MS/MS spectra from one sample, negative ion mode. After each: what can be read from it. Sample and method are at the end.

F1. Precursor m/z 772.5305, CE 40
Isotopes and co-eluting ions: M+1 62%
strong (>30%): 327.234 [C22H31O2-] 283.245 [C21H31-] 772.525 [precursor] 78.959 [O3P-]
medium (5-30%): 462.303 [C30H40NO3-] 302.275 302.315 129.903 441.338 [C29H45O3-] 221.939 178.795 54.008
ID: Likely formula C45H76NO7P ([M-H]-, ion C45H75NO7P-). Likely class: Glycerophospholipids. Confidence 0.90. RT = 14.2 min

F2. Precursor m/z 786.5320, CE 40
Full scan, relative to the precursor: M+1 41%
strong (>30%): 281.250 [C18H33O2-] 78.959 [O3P-] 152.996 [C3H6O5P-] 417.239 699.495
medium (5-30%): 92.113 431.346 56.081
ID: Lipid: PS 18:1_18:1 (C42H78NO10P, [M-H]-). RT = 14.2 min

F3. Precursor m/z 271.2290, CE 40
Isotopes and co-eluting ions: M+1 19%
strong (>30%): 271.229 [precursor] 225.223 [C15H29O- (CH2O2 lost)]
weak (<5%): 75.009 [C2H3O3- (C14H28 lost)] 223.208 [C15H27O- (CH4O2 lost)] 222.241 253.221 83.120
ID: Ion formula C16H31O3-; adduct and structure open. Likely class: Fatty Acyls. Confidence 1.00. RT = 14.5 min

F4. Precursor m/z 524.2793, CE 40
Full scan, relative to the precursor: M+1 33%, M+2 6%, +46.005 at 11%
strong (>30%): 327.234 [C22H31O2- (C5H12NO5P lost)] 524.280 [precursor] 78.959 [O3P-] 283.244 [C21H31-] 196.039 [C5H11NO5P-]
medium (5-30%): 140.012 [C2H7NO4P-] 59.014 [C2H3O2-] 214.049 [C5H13NO6P-] 152.996 [C3H6O5P-] 229.196 [C17H25-]
weak (<5%): 506.212 302.273
ID: lysophosphatidylethanolamine; LPE 22:6; C27H44NO7P; [M-H]-. RT = 14.5 min

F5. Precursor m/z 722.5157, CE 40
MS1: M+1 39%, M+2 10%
strong (>30%): 303.233 [C20H31O2-]
medium (5-30%): 78.959 [O3P-] 722.511 [precursor] 436.283 140.012 [C2H7NO4P-] 259.243 [C19H31-] 196.039 [C5H11NO5P-]
weak (<5%): 59.014 [C2H3O2-] 302.294 239.239 303.274 418.276 300.966 325.667 255.232 326.149 112.884
ID: Likely formula C41H74NO7P ([M-H]-, ion C41H73NO7P-). Likely class: Glycerophospholipids. Confidence 0.99. RT = 14.4 min

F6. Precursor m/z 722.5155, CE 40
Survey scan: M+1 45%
strong (>30%): 303.234 [C20H31O2-]
medium (5-30%): 722.509 [precursor] 78.959 [O3P-] 302.303 436.286 93.131
ID: Likely formula C41H74NO7P ([M-H]-, ion C41H73NO7P-). Likely class: Glycerophospholipids. Confidence 0.96. RT = 14.3 min

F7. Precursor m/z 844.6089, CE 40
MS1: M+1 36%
strong (>30%): 281.249 [C18H33O2-] 770.565 255.233 [C16H31O2-] 279.235 [C18H31O2-] 59.014 [C2H3O2-] 78.959 [O3P-]
medium (5-30%): 411.221 101.135 197.953
ID: Ion formula C46H87NO10P-; adduct and structure open. Likely class: Glycerophospholipids. Confidence 0.98. RT = 14.4 min

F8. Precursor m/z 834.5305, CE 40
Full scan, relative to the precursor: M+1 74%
strong (>30%): 283.265 [C18H35O2-] 78.959 [O3P-] 152.997 [C3H6O5P-] 419.258 [C21H40O6P-] 747.500 [C43H72O8P- (C3H5NO2 lost)]
medium (5-30%): 437.270 834.526 [precursor] 327.234 [C22H31O2-] 96.970 [H2O4P-]
weak (<5%): 265.992 262.108 [C14H16NO4-] 245.011 235.879
ID: Level 3: PS 18:0_22:6 | C46H78NO10P | [M-H]-. RT = 14.6 min

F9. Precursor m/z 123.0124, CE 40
strong (>30%): 108.997 [C2H5O3S- (CH2 lost)]
medium (5-30%): 60.975 [CHOS- (C2H6O2 lost)] 90.986 [C2H3O2S- (CH4O lost)] 76.970 [CHO2S- (C2H6O lost)] 94.981 [CH3O3S- (C2H4 lost)] 123.012 [precursor]
weak (<5%): 92.093
ID: Tentative composition C3H7O3S-. Confidence 0.63. RT = 14.4 min

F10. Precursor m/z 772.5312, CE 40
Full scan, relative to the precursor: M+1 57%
strong (>30%): 327.234 [C22H31O2-] 78.959 [O3P-] 283.243 772.532 [precursor]
medium (5-30%): 462.300 [C23H45NO6P-] 302.303 444.290 [C23H43NO5P-] 196.041 265.255 [C18H33O-] 140.012 [C2H7NO4P-] 229.198 523.603
weak (<5%): 163.016 [C5H8O4P-] 315.743
ID: Likely formula C45H76NO7P ([M-H]-, ion C45H75NO7P-). Likely class: Glycerophospholipids. Confidence 1.00. RT = 14.4 min

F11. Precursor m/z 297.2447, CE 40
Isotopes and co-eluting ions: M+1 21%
strong (>30%): 297.245 [precursor] 59.014 [C2H3O2-] 143.051
medium (5-30%): 253.254 [C17H33O- (CO2 lost)] 65.040 [C5H5-] 91.056 [C7H7-] 251.240 [C17H31O- (CH2O2 lost)] 71.051 [C4H7O-] 144.059 279.238
weak (<5%): 83.051 [C5H7O-] 75.929 124.157 86.875
ID: Ion formula C18H33O3-; adduct and structure open. Confidence 0.94. RT = 14.5 min

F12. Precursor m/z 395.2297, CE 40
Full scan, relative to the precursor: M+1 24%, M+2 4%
strong (>30%): 59.014 [C2H3O2-]
medium (5-30%): 335.209 [C16H31O7- (C2H4O2 lost)]
weak (<5%): 150.989 [C3H3O7-] 303.184 363.151
ID: Precursor ion composition C18H35O9-; no structure assigned. RT = 14.3 min

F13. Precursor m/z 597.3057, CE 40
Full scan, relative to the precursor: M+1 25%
strong (>30%): 597.305 [precursor] 152.996 [C3H6O5P-] 281.250 [C18H33O2-] 78.959 [O3P-]
medium (5-30%): 241.012 [C6H10O8P-] 315.048 302.305 96.970 [H2O4P-] 302.270 524.181 69.888
weak (<5%): 223.001
ID: lysophosphatidylinositol; LPI 18:1; C27H51O12P; [M-H]-. RT = 14.5 min

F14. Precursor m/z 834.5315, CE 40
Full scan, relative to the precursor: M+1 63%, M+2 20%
strong (>30%): 283.265 [C18H35O2-] 78.959 [O3P-] 419.258 [C21H40O6P-] 152.997 [C3H6O5P-] 747.497 [C43H72O8P- (C3H5NO2 lost)]
medium (5-30%): 437.265 834.524 [precursor] 773.574 292.279 101.133 [C7H17-] 305.140 [C17H21O5-] 230.933 103.084 128.971
ID: Likely formula C46H78NO10P ([M-H]-, ion C46H77NO10P-). Confidence 0.98. RT = 14.3 min

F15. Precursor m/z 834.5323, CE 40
strong (>30%): 283.265 [C18H35O2-] 78.959 [O3P-] 152.996 [C3H6O5P-] 419.258 [C21H40O6P-]
medium (5-30%): 747.498 [C43H72O8P- (C3H5NO2 lost)] 302.279 437.268 [C21H42O7P-] 327.233 834.524 [precursor] 302.313 96.970 [H2O4P-] 742.445 301.013 [C11H10O8P-] 61.056
weak (<5%): 144.943
ID: Lipid: PS 18:0_22:6 (C46H78NO10P, [M-H]-). RT = 14.5 min

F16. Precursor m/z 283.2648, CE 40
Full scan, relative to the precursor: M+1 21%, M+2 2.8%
strong (>30%): 283.265 [precursor]
weak (<5%): 59.014 [C2H3O2-] 239.238 [C16H31O- (C2H4O lost)] 71.050 [C4H7O-] 231.285 101.134 [C7H17- (C11H18O2 lost)]
ID: Likely formula C18H36O2 ([M-H]-, ion C18H35O2-). Likely class: Fatty Acyls. Confidence 0.98. RT = 14.2 min

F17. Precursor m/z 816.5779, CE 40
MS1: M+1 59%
strong (>30%): 281.249 [C18H33O2-] 253.218 [C16H29O2-] 742.540 [C41H77NO8P- (C3H6O2 lost)]
medium (5-30%): 59.014 [C2H3O2-] 78.959 [O3P-] 255.234 [C16H31O2-] 302.297 279.233 442.852 259.838 306.250 397.088 222.098
ID: phosphatidylcholine; PC 16:1_18:1; C42H80NO8P; [M+CH3COO]-. Double-bond positions are not determined. RT = 14.5 min

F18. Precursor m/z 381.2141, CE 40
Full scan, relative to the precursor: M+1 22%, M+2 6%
strong (>30%): 59.014 [C2H3O2-]
medium (5-30%): 321.193 [C15H29O7- (C2H4O2 lost)]
weak (<5%): 303.183 76.970
ID: Level 4: C17H33O9-. RT = 14.2 min

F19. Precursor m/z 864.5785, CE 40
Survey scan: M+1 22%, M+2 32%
strong (>30%): 327.234 [C22H31O2-] 255.233 [C16H31O2-] 302.283 78.959 [O3P-] 790.540 [C45H77NO8P- (C3H6O2 lost)] 287.994 98.122
ID: PC 16:0_22:6, C46H80NO8P, [M+CH3COO]-; phosphatidylcholine by its class-specific fragments. Chain lengths come from the fragments; sn-positions and double-bond positions are open. RT = 14.3 min

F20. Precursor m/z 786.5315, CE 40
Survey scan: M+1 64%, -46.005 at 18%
strong (>30%): 281.249 [C18H33O2-] 78.959 [O3P-] 699.500 [C39H72O8P- (C3H5NO2 lost)] 152.996 [C3H6O5P-]
medium (5-30%): 417.240 302.287 [C21H36N-] 668.866 435.252 [C21H40O7P-] 101.967 96.970 [H2O4P-]
ID: Level 3: PS 18:1_18:1 | C42H78NO10P | [M-H]-. Chain lengths come from the fragments; sn-positions and double-bond positions are open. RT = 14.4 min

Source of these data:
Species: Mus musculus
MS platform: Thermo Q Exactive HF hybrid Orbitrap
Study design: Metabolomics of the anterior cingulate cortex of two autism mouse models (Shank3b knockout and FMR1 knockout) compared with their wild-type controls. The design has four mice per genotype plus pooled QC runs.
Strain: C57 (wild-type control for Shank3b)
Material: anterior cingulate cortex
Genotype: wild type
Run details: chromatography: Reversed phase; Thermo Hypersil GOLD aQ (100 x 2.1mm,1.9um); treatment: WT
Project: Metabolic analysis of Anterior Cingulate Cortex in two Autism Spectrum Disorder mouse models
